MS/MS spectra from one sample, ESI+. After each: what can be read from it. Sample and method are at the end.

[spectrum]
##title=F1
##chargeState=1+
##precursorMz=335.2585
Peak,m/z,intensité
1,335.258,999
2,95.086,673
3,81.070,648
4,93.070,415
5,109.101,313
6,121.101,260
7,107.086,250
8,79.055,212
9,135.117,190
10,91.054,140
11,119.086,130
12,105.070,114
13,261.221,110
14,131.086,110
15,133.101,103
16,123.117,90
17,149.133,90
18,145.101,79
Composition C21H35O3+; not identified further. Eluted at 5.0 min.
Peak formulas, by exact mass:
  79.055 C6H7+
  81.070 C6H9+
  91.054 C7H7+
  93.070 C7H9+
  95.086 C7H11+
  105.070 C8H9+
  107.086 C8H11+
  109.101 C8H13+
  119.086 C9H11+
  121.101 C9H13+
  123.117 C9H15+
  131.086 C10H11+
  133.101 C10H13+
  135.117 C10H15+
  145.101 C11H13+
  149.133 C11H17+
  261.221 C18H29O+
  335.258 C21H35O3+ precursor

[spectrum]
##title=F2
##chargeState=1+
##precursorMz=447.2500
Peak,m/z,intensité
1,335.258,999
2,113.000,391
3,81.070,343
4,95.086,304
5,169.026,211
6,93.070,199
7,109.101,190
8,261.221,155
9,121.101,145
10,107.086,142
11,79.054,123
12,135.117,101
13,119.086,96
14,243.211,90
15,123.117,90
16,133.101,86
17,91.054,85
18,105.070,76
Likely formula C22H39O7P ([M+H]+, ion C22H40O7P+). Class: Glycerophospholipids. Eluted at 5.0 min.
Structure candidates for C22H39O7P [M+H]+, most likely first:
  0.11 CCC=CCC=CCC=CCCCCCCCC(=O)OCC(O)COP(=O)(O)OC (in silico)
  0.04 CCC=CCC=CCC=CCCCCCCCC(=O)OC(CO)COP(=O)(O)OC (in silico)
  0.85 none of these
Peak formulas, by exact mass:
  79.054 C6H7+
  81.070 C6H9+
  91.054 C7H7+
  93.070 C7H9+
  95.086 C7H11+
  105.070 C8H9+
  107.086 C8H11+
  109.101 C8H13+
  113.000 CH6O4P+
  119.086 C9H11+
  121.101 C9H13+
  123.117 C9H15+
  133.101 C10H13+
  135.117 C10H15+
  169.026 C4H10O5P+
  243.211 C18H27+
  261.221 C18H29O+
  335.258 C21H35O3+

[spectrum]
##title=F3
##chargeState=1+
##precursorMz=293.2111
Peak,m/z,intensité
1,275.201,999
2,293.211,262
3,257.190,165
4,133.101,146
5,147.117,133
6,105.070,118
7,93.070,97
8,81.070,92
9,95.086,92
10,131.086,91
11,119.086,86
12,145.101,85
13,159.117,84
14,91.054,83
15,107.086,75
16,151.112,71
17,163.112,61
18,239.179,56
Composition C18H29O3+; not identified further. Eluted at 5.0 min.
Peak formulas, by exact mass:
  81.070 C6H9+
  91.054 C7H7+
  93.070 C7H9+
  95.086 C7H11+
  105.070 C8H9+
  107.086 C8H11+
  119.086 C9H11+
  131.086 C10H11+
  133.101 C10H13+
  145.101 C11H13+
  147.117 C11H15+
  151.112 C10H15O+
  159.117 C12H15+
  163.112 C11H15O+
  239.179 C18H23+
  257.190 C18H25O+
  275.201 C18H27O2+
  293.211 C18H29O3+ precursor

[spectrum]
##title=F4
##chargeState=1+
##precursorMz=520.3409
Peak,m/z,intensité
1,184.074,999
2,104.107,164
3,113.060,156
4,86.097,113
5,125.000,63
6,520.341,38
Level 3: LPC 18:2 | C26H50NO7P | [M+H]+. Eluted at 5.0 min.
Peak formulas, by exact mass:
  86.097 C5H12N+
  104.107 C5H14NO+
  113.060 C6H9O2+
  125.000 C2H6O4P+
  184.074 C5H15NO4P+
  520.341 C26H51NO7P+ precursor

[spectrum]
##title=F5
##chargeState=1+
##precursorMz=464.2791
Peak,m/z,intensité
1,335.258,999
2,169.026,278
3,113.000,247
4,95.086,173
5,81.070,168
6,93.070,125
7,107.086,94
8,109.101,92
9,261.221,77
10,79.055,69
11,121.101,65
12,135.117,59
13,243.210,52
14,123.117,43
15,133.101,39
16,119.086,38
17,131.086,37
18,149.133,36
Likely formula C22H39O7P ([M+NH4]+, ion C22H43NO7P+). Class: Glycerophospholipids. Eluted at 5.0 min.
Structure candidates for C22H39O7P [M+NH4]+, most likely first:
  0.16 CCC=CCC=CCC=CCCCCCCCC(=O)OCC(O)COP(=O)(O)OC (in silico)
  0.03 CCC=CCC=CCC=CCCCCCCCC(=O)OC(CO)COP(=O)(O)OC (in silico)
  0.81 none of these
Peak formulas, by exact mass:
  79.055 C6H7+
  81.070 C6H9+
  93.070 C7H9+
  95.086 C7H11+
  107.086 C8H11+
  109.101 C8H13+
  113.000 CH6O4P+
  121.101 C9H13+
  123.117 C9H15+
  135.117 C10H15+
  169.026 C4H10O5P+
  243.210 C18H27+
  261.221 C18H29O+
  335.258 C21H35O3+

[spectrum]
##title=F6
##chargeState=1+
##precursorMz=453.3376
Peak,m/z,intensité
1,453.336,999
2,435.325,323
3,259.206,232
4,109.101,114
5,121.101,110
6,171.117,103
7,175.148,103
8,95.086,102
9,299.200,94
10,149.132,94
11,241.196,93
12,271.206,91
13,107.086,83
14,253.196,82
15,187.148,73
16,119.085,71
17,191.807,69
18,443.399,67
Composition C30H45O3+; not identified further. Eluted at 5.0 min.
Peak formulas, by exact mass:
  95.086 C7H11+
  107.086 C8H11+
  109.101 C8H13+
  119.085 C9H11+
  121.101 C9H13+
  149.132 C11H17+
  171.117 C13H15+
  175.148 C13H19+
  187.148 C14H19+
  241.196 C18H25+
  253.196 C19H25+
  259.206 C18H27O+
  271.206 C19H27O+
  299.200 C20H27O2+
  435.325 C30H43O2+
  453.336 C30H45O3+ precursor

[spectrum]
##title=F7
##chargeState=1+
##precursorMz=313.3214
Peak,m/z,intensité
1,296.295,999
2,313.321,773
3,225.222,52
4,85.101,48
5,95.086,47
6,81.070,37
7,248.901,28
Likely formula C19H40N2O ([M+H]+, ion C19H41N2O+). Eluted at 5.1 min.
Peak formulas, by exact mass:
  85.101 C6H13+
  95.086 C7H11+
  225.222 C15H29O+
  296.295 C19H38NO+
  313.321 C19H41N2O+ precursor

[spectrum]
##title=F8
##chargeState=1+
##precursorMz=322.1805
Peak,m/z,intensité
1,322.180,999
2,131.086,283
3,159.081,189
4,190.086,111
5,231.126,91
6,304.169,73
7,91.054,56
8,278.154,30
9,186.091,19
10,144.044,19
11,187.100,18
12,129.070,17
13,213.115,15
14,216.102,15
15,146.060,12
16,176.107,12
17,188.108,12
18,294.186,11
Likely formula C21H23NO2 ([M+H]+, ion C21H24NO2+). Eluted at 5.1 min.
Peak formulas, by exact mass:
  91.054 C7H7+
  129.070 C10H9+
  131.086 C10H11+
  144.044 C9H6NO+
  146.060 C9H8NO+
  159.081 C11H11O+
  176.107 C11H14NO+
  186.091 C12H12NO+
  188.108 C12H14NO+
  190.086 C11H12NO2+
  216.102 C13H14NO2+
  231.126 C14H17NO2+•
  278.154 C19H20NO+
  304.169 C21H22NO+
  322.180 C21H24NO2+ precursor

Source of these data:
Species: Cucumis melo
Mass spectrometer: Q Exactive
Preparation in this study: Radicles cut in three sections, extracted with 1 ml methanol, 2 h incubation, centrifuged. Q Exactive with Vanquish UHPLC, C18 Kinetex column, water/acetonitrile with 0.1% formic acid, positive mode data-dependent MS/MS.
Extract: methanol
Material: radicle section (root)
Treatment: untreated seeds (control)
Root section: inicio
Time: 5 days after seed treatment
Study: Roots metabolome analysis bacteria
Accession: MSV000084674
